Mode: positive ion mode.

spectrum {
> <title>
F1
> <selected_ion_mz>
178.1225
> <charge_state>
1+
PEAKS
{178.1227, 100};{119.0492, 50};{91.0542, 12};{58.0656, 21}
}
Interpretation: Ion formula C11H16NO+; adduct and structure open. Class: Benzene and substituted derivatives. Possibly formed in the source. (p = 1.00). Retention time: 67 s.
Peaks: 58.0656 C3H8N+; 91.0542 C7H7+ (C4H9NO lost); 119.0492 C8H7O+ (C3H9N lost); 178.1227 C11H16NO+ (precursor)

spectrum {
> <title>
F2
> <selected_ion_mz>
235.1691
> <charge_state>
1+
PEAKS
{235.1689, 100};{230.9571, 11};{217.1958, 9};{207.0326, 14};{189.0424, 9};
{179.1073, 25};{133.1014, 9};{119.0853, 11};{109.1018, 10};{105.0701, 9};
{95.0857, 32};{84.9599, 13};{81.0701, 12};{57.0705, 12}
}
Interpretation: Ion formula C15H23O2+; adduct and structure open. (p = 0.99). Retention time: 51 s.
Peaks: 57.0705 C4H9+; 81.0701 C6H9+; 95.0857 C7H11+; 105.0701 C8H9+; 109.1018 C8H13+; 119.0853 C9H11+; 133.1014 C10H13+; 179.1073 C11H15O2+ (C4H8 lost); 235.1689 C15H23O2+ (precursor)

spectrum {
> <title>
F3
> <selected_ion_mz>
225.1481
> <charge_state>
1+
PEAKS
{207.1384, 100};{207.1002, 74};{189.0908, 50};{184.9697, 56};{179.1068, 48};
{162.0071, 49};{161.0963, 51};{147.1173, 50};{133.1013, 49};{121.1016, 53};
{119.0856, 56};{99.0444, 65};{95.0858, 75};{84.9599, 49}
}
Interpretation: Likely formula C13H20O3 ([M+H]+, ion C13H21O3+). (p = 0.92). Retention time: 52 s.
Peaks: 95.0858 C7H11+; 99.0444 C5H7O2+; 119.0856 C9H11+; 121.1016 C9H13+; 133.1013 C10H13+ (C3H8O3 lost); 147.1173 C11H15+ (C2H6O3 lost); 161.0963 C11H13O+ (C2H8O2 lost); 179.1068 C11H15O2+ (C2H6O lost); 207.1384 C13H19O2+ (H2O lost)

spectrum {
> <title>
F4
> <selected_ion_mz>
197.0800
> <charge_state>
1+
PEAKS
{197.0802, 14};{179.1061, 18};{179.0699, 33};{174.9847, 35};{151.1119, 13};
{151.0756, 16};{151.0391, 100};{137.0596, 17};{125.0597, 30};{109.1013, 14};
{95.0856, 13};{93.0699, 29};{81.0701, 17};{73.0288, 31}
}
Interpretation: Likely formula C10H12O4 ([M+H]+, ion C10H13O4+). Class: Organooxygen compounds. (p = 0.96). Retention time: 61 s.
Candidates for C10H12O4 [M+H]+, with the chance of each: 0.10 beta-Hydroxypropiovanillone, COc1cc(C(=O)CCO)ccc1O; 0.90 none of these
Peaks: 73.0288 C3H5O2+; 81.0701 C6H9+; 93.0699 C7H9+; 95.0856 C7H11+; 109.1013 C8H13+ (C2O4 lost); 125.0597 C7H9O2+ (C3H4O2 lost); 137.0596 C8H9O2+ (C2H4O2 lost); 151.0391 C8H7O3+ (C2H6O lost); 151.0756 C9H11O2+ (CH2O2 lost); 179.0699 C10H11O3+ (H2O lost); 197.0802 C10H13O4+ (precursor)

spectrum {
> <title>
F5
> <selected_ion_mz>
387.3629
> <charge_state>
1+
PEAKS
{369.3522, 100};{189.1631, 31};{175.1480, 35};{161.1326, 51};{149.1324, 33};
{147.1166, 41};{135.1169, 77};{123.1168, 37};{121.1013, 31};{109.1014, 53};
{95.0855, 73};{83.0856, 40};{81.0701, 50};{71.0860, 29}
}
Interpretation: Likely formula C27H46O ([M+H]+, ion C27H47O+). Class: Steroids and steroid derivatives. (p = 0.95). Retention time: 59 s.
Candidates for C27H46O [M+H]+, with the chance of each: 0.17 Cholestan-3-One, CC(C)CCCC(C)C1CCC2C3CCC4CC(=O)CCC4(C)C3CCC12C; 0.05 CC(C)CCCC(C)C1CCC2C3CCC4CC(O)CCC45CC35CCC12C; 0.78 none of these
Peaks: 71.0860 C5H11+; 81.0701 C6H9+; 83.0856 C6H11+; 95.0855 C7H11+; 109.1014 C8H13+; 121.1013 C9H13+; 123.1168 C9H15+; 135.1169 C10H15+; 147.1166 C11H15+; 149.1324 C11H17+; 161.1326 C12H17+; 175.1480 C13H19+; 189.1631 C14H21+; 369.3522 C27H45+ (H2O lost)

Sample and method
Mass spectrometer: Q Exactive
This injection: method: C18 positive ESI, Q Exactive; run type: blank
Project: Amerindians UrbanizationGradient
